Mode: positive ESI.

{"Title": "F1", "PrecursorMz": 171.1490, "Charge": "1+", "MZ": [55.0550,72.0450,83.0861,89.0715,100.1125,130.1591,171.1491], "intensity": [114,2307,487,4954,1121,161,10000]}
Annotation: Ion C9H19N2O+, likely [M+H]+ of C9H18N2O; structure open. Retention time: 13.8 min.
Peaks: 72.0450 C3H6NO+ (loss of C6H13N); 83.0861 C6H11+ (loss of C3H8N2O); 89.0715 C3H9N2O+ (loss of C6H10); 100.1125 C6H14N+ (loss of C3H5NO); 171.1491 precursor

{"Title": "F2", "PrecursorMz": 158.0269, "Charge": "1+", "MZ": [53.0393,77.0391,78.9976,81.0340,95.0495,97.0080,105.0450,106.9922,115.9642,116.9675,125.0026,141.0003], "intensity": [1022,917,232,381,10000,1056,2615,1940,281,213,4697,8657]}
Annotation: The ion is C6H8NO2S+. Class: Benzene and substituted derivatives. Retention time: 16.7 min.
Peaks: 53.0393 C4H5+; 77.0391 C6H5+ (loss of H3NO2S); 95.0495 C6H7O+ (loss of HNOS); 141.0003 C6H5O2S+ (loss of NH3)

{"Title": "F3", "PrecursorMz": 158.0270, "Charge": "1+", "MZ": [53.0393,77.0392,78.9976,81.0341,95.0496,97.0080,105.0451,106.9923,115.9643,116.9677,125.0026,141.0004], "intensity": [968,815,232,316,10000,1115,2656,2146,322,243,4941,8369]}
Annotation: The ion is C6H8NO2S+. Class: Benzene and substituted derivatives. Retention time: 17.0 min.
Peaks: 53.0393 C4H5+; 77.0392 C6H5+ (loss of H3NO2S); 95.0496 C6H7O+ (loss of HNOS); 141.0004 C6H5O2S+ (loss of NH3)

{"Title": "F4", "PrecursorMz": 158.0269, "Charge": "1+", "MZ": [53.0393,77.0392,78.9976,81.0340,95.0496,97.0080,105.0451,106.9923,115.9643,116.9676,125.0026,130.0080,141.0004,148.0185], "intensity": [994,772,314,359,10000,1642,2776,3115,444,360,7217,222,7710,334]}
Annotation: The ion is C6H8NO2S+. Class: Benzene and substituted derivatives. Retention time: 14.8 min.
Peaks: 53.0393 C4H5+; 77.0392 C6H5+ (loss of H3NO2S); 95.0496 C6H7O+ (loss of HNOS); 141.0004 C6H5O2S+ (loss of NH3)

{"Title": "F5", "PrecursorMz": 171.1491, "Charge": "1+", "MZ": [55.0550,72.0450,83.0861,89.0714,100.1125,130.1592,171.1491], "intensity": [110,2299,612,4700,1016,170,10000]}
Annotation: Ion C9H19N2O+, likely [M+H]+ of C9H18N2O; structure open. Retention time: 13.7 min.
Peaks: 72.0450 C3H6NO+ (loss of C6H13N); 83.0861 C6H11+ (loss of C3H8N2O); 89.0714 C3H9N2O+ (loss of C6H10); 100.1125 C6H14N+ (loss of C3H5NO); 171.1491 precursor

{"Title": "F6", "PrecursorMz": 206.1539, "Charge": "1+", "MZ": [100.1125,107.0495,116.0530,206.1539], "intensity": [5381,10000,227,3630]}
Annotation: Ion C13H20NO+, likely [M+H]+ of C13H19NO; structure open. Class: Phenols. Retention time: 13.9 min.
Candidates for C13H19NO [M+H]+, with the chance of each: 2-[(cyclohexylamino)methyl]phenol, Oc1ccccc1CNC1CCCCC1: 0.46; other: 0.54
Peaks: 100.1125 C6H14N+; 107.0495 C7H7O+ (loss of C6H13N); 206.1539 precursor

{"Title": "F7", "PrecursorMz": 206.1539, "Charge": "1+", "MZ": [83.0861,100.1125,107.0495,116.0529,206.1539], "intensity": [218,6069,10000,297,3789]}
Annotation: Ion C13H20NO+, likely [M+H]+ of C13H19NO; structure open. Class: Phenols. Retention time: 14.0 min.
Candidates for C13H19NO [M+H]+, with the chance of each: 2-[(cyclohexylamino)methyl]phenol, Oc1ccccc1CNC1CCCCC1: 0.46; other: 0.54
Peaks: 100.1125 C6H14N+; 107.0495 C7H7O+ (loss of C6H13N); 206.1539 precursor

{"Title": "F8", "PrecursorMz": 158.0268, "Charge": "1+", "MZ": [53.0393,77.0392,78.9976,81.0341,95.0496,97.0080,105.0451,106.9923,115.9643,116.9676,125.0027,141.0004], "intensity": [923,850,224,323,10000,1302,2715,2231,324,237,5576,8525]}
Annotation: The ion is C6H8NO2S+. Class: Benzene and substituted derivatives. Retention time: 16.1 min.
Peaks: 53.0393 C4H5+; 77.0392 C6H5+ (loss of H3NO2S); 95.0496 C6H7O+ (loss of HNOS); 141.0004 C6H5O2S+ (loss of NH3)

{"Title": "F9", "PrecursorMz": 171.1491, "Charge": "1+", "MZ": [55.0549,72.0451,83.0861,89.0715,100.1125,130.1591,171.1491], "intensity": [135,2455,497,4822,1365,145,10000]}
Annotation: Ion C9H19N2O+, likely [M+H]+ of C9H18N2O; structure open. Retention time: 13.6 min.
Peaks: 72.0451 C3H6NO+ (loss of C6H13N); 83.0861 C6H11+ (loss of C3H8N2O); 89.0715 C3H9N2O+ (loss of C6H10); 100.1125 C6H14N+ (loss of C3H5NO); 171.1491 precursor

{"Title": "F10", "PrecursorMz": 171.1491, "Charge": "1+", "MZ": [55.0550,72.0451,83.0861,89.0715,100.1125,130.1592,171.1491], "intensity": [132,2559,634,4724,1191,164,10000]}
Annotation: Ion C9H19N2O+, likely [M+H]+ of C9H18N2O; structure open. Retention time: 13.9 min.
Peaks: 72.0451 C3H6NO+ (loss of C6H13N); 83.0861 C6H11+ (loss of C3H8N2O); 89.0715 C3H9N2O+ (loss of C6H10); 100.1125 C6H14N+ (loss of C3H5NO); 171.1491 precursor

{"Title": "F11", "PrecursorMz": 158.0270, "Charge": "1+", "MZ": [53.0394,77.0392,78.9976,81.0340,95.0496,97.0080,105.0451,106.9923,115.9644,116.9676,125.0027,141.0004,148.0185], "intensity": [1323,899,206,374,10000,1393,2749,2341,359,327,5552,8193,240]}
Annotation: The ion is C6H8NO2S+. Class: Benzene and substituted derivatives. Retention time: 16.6 min.
Peaks: 53.0394 C4H5+; 77.0392 C6H5+ (loss of H3NO2S); 95.0496 C6H7O+ (loss of HNOS); 141.0004 C6H5O2S+ (loss of NH3)

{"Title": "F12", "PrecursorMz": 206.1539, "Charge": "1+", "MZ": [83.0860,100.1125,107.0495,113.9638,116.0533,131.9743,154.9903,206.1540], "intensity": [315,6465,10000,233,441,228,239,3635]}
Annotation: Ion C13H20NO+, likely [M+H]+ of C13H19NO; structure open. Class: Phenols. Retention time: 13.6 min.
Candidates for C13H19NO [M+H]+, with the chance of each: 2-[(cyclohexylamino)methyl]phenol, Oc1ccccc1CNC1CCCCC1: 0.46; other: 0.54
Peaks: 100.1125 C6H14N+; 107.0495 C7H7O+ (loss of C6H13N); 206.1540 precursor

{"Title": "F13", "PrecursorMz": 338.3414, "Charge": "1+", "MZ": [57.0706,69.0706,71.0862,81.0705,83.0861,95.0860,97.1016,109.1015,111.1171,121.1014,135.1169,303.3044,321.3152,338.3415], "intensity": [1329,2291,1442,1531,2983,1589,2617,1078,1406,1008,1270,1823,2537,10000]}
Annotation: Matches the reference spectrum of FA 22:1 amide: C22H43NO, ion [M+H]+. Class: fatty acid amide. Retention time: 14.1 min.
Peaks: 57.0706 C4H9+; 69.0706 C5H9+; 71.0862 C5H11+; 81.0705 C6H9+; 83.0861 C6H11+; 95.0860 C7H11+; 97.1016 C7H13+; 109.1015 C8H13+; 111.1171 C8H15+; 121.1014 C9H13+; 135.1169 C10H15+; 321.3152 C22H41O+ (loss of NH3); 338.3415 precursor

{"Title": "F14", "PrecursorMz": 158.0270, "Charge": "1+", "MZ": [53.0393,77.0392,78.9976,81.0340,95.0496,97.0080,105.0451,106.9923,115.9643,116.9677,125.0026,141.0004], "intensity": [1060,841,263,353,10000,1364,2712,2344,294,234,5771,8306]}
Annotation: The ion is C6H8NO2S+. Class: Benzene and substituted derivatives. Retention time: 16.0 min.
Peaks: 53.0393 C4H5+; 77.0392 C6H5+ (loss of H3NO2S); 95.0496 C6H7O+ (loss of HNOS); 141.0004 C6H5O2S+ (loss of NH3)

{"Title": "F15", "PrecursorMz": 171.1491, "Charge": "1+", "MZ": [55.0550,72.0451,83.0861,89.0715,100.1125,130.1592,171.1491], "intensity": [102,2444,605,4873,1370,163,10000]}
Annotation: Ion C9H19N2O+, likely [M+H]+ of C9H18N2O; structure open. Retention time: 14.0 min.
Peaks: 72.0451 C3H6NO+ (loss of C6H13N); 83.0861 C6H11+ (loss of C3H8N2O); 89.0715 C3H9N2O+ (loss of C6H10); 100.1125 C6H14N+ (loss of C3H5NO); 171.1491 precursor

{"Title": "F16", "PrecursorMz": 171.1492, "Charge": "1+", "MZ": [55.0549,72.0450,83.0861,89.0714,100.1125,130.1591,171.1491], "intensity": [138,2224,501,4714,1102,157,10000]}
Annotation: Ion C9H19N2O+, likely [M+H]+ of C9H18N2O; structure open. Retention time: 13.5 min.
Peaks: 72.0450 C3H6NO+ (loss of C6H13N); 83.0861 C6H11+ (loss of C3H8N2O); 89.0714 C3H9N2O+ (loss of C6H10); 100.1125 C6H14N+ (loss of C3H5NO); 171.1491 precursor

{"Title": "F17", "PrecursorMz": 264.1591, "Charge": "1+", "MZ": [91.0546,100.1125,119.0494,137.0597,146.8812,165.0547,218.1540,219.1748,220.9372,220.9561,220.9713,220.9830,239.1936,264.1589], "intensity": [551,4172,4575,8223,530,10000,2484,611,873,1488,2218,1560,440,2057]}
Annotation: Ion C15H22NO3+, likely [M+H]+ of C15H21NO3; structure open. Class: Carboxylic acids and derivatives. Retention time: 13.7 min.
Candidates for C15H21NO3 [M+H]+, with the chance of each: 2-(cyclohexylamino)-2-(4-hydroxyphenyl)propanoic acid, CC(NC1CCCCC1)(C(=O)O)c1ccc(O)cc1: 0.21; other: 0.79
Peaks: 91.0546 C7H7+; 100.1125 C6H14N+; 119.0494 C8H7O+; 137.0597 C8H9O2+; 165.0547 C9H9O3+ (loss of C6H13N); 218.1540 C14H20NO+ (loss of CH2O2); 264.1589 precursor

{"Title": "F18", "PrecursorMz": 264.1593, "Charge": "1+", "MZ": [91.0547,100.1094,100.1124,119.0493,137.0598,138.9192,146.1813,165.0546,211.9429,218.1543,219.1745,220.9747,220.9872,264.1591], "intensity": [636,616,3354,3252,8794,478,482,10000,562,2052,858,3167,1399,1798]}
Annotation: Ion C15H22NO3+, likely [M+H]+ of C15H21NO3; structure open. Class: Carboxylic acids and derivatives. Retention time: 13.6 min.
Candidates for C15H21NO3 [M+H]+, with the chance of each: 2-(cyclohexylamino)-2-(4-hydroxyphenyl)propanoic acid, CC(NC1CCCCC1)(C(=O)O)c1ccc(O)cc1: 0.21; other: 0.79
Peaks: 91.0547 C7H7+; 100.1124 C6H14N+; 119.0493 C8H7O+; 137.0598 C8H9O2+; 165.0546 C9H9O3+ (loss of C6H13N); 218.1543 C14H20NO+ (loss of CH2O2); 264.1591 precursor

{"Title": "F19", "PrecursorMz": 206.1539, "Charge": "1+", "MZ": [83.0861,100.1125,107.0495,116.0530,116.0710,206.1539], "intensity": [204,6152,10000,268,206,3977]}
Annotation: Ion C13H20NO+, likely [M+H]+ of C13H19NO; structure open. Class: Phenols. Retention time: 13.8 min.
Candidates for C13H19NO [M+H]+, with the chance of each: 2-[(cyclohexylamino)methyl]phenol, Oc1ccccc1CNC1CCCCC1: 0.46; other: 0.54
Peaks: 100.1125 C6H14N+; 107.0495 C7H7O+ (loss of C6H13N); 206.1539 precursor

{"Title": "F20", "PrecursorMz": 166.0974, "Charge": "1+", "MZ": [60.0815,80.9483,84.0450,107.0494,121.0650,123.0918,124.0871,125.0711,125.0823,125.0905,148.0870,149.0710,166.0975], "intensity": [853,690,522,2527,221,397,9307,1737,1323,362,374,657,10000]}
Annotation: Ion C8H12N3O+, likely [M+H]+ of C8H11N3O; structure open. Retention time: 13.4 min.
Candidates for C8H11N3O [M+H]+, with the chance of each: N-(2,5-dimethylpyrimidin-4-yl)acetamide, CC(=O)Nc1nc(C)ncc1C (in silico): 0.09; CC(=O)Nc1cnc(C)nc1C (in silico): 0.04; CC(=O)Nc1nc(C)cnc1C (in silico): 0.04; other: 0.83
Peaks: 84.0450 C4H6NO+ (loss of C4H6N2); 107.0494 C7H7O+ (loss of CH5N3); 123.0918 C7H11N2+ (loss of HNCO); 124.0871 C6H10N3+ (loss of C2H2O); 125.0711 C6H9N2O+ (loss of C2H3N); 148.0870 C8H10N3+ (loss of H2O); 149.0710 C8H9N2O+ (loss of NH3); 166.0975 precursor

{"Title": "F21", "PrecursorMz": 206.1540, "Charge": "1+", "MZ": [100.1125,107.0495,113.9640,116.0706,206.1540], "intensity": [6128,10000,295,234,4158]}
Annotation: Ion C13H20NO+, likely [M+H]+ of C13H19NO; structure open. Class: Phenols. Retention time: 14.2 min.
Candidates for C13H19NO [M+H]+, with the chance of each: 2-[(cyclohexylamino)methyl]phenol, Oc1ccccc1CNC1CCCCC1: 0.46; other: 0.54
Peaks: 100.1125 C6H14N+; 107.0495 C7H7O+ (loss of C6H13N); 206.1540 precursor

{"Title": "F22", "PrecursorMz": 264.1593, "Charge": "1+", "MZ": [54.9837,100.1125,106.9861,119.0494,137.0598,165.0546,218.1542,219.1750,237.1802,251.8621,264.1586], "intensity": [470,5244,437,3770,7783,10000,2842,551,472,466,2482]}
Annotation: Ion C15H22NO3+, likely [M+H]+ of C15H21NO3; structure open. Class: Carboxylic acids and derivatives. Retention time: 13.4 min.
Candidates for C15H21NO3 [M+H]+, with the chance of each: 2-(cyclohexylamino)-2-(4-hydroxyphenyl)propanoic acid, CC(NC1CCCCC1)(C(=O)O)c1ccc(O)cc1: 0.21; other: 0.79
Peaks: 100.1125 C6H14N+; 119.0494 C8H7O+; 137.0598 C8H9O2+; 165.0546 C9H9O3+ (loss of C6H13N); 218.1542 C14H20NO+ (loss of CH2O2); 264.1586 precursor

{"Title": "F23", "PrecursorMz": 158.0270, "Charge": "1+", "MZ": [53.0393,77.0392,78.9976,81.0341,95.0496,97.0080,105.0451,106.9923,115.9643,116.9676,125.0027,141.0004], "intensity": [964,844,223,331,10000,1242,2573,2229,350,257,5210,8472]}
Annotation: The ion is C6H8NO2S+. Class: Benzene and substituted derivatives. Retention time: 16.9 min.
Peaks: 53.0393 C4H5+; 77.0392 C6H5+ (loss of H3NO2S); 95.0496 C6H7O+ (loss of HNOS); 141.0004 C6H5O2S+ (loss of NH3)

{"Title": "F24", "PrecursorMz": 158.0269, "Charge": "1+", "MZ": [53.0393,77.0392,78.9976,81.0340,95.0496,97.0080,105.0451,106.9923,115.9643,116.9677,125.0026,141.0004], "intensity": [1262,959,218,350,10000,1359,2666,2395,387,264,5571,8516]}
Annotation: The ion is C6H8NO2S+. Class: Benzene and substituted derivatives. Retention time: 16.4 min.
Peaks: 53.0393 C4H5+; 77.0392 C6H5+ (loss of H3NO2S); 95.0496 C6H7O+ (loss of HNOS); 141.0004 C6H5O2S+ (loss of NH3)

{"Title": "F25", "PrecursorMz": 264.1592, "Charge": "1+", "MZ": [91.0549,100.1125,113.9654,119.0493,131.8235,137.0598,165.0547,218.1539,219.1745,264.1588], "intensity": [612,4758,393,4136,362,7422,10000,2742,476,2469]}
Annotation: Ion C15H22NO3+, likely [M+H]+ of C15H21NO3; structure open. Class: Carboxylic acids and derivatives. Retention time: 13.8 min.
Candidates for C15H21NO3 [M+H]+, with the chance of each: 2-(cyclohexylamino)-2-(4-hydroxyphenyl)propanoic acid, CC(NC1CCCCC1)(C(=O)O)c1ccc(O)cc1: 0.21; other: 0.79
Peaks: 91.0549 C7H7+; 100.1125 C6H14N+; 119.0493 C8H7O+; 137.0598 C8H9O2+; 165.0547 C9H9O3+ (loss of C6H13N); 218.1539 C14H20NO+ (loss of CH2O2); 264.1588 precursor

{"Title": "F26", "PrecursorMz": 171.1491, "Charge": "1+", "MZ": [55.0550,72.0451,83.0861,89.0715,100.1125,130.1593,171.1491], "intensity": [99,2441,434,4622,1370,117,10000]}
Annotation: Ion C9H19N2O+, likely [M+H]+ of C9H18N2O; structure open. Retention time: 14.1 min.
Peaks: 72.0451 C3H6NO+ (loss of C6H13N); 83.0861 C6H11+ (loss of C3H8N2O); 89.0715 C3H9N2O+ (loss of C6H10); 100.1125 C6H14N+ (loss of C3H5NO); 171.1491 precursor

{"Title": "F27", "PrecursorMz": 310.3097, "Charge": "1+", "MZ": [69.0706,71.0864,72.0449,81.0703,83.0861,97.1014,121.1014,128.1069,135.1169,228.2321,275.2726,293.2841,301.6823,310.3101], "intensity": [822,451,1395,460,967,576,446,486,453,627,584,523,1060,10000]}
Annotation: The ion is C20H40NO+. May be an in-source fragment. Retention time: 13.8 min.
Peaks: 69.0706 C5H9+; 71.0864 C5H11+; 72.0449 C3H6NO+; 81.0703 C6H9+; 83.0861 C6H11+; 97.1014 C7H13+; 121.1014 C9H13+; 128.1069 C7H14NO+; 135.1169 C10H15+; 228.2321 C14H30NO+ (loss of C6H10); 293.2841 C20H37O+ (loss of NH3); 310.3101 precursor

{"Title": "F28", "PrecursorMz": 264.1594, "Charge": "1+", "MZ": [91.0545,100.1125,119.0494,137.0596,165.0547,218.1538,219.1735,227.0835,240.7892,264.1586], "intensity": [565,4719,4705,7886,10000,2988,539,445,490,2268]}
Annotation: Ion C15H22NO3+, likely [M+H]+ of C15H21NO3; structure open. Class: Carboxylic acids and derivatives. Retention time: 14.0 min.
Candidates for C15H21NO3 [M+H]+, with the chance of each: 2-(cyclohexylamino)-2-(4-hydroxyphenyl)propanoic acid, CC(NC1CCCCC1)(C(=O)O)c1ccc(O)cc1: 0.21; other: 0.79
Peaks: 91.0545 C7H7+; 100.1125 C6H14N+; 119.0494 C8H7O+; 137.0596 C8H9O2+; 165.0547 C9H9O3+ (loss of C6H13N); 218.1538 C14H20NO+ (loss of CH2O2); 264.1586 precursor

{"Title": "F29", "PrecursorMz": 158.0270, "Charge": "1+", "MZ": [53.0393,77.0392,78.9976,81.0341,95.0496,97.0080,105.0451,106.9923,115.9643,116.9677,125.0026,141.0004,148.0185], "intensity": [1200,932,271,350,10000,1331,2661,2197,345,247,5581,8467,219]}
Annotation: The ion is C6H8NO2S+. Class: Benzene and substituted derivatives. Retention time: 16.5 min.
Peaks: 53.0393 C4H5+; 77.0392 C6H5+ (loss of H3NO2S); 95.0496 C6H7O+ (loss of HNOS); 141.0004 C6H5O2S+ (loss of NH3)

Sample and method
Run type: pooled QC
Method: laboratory 8
Title: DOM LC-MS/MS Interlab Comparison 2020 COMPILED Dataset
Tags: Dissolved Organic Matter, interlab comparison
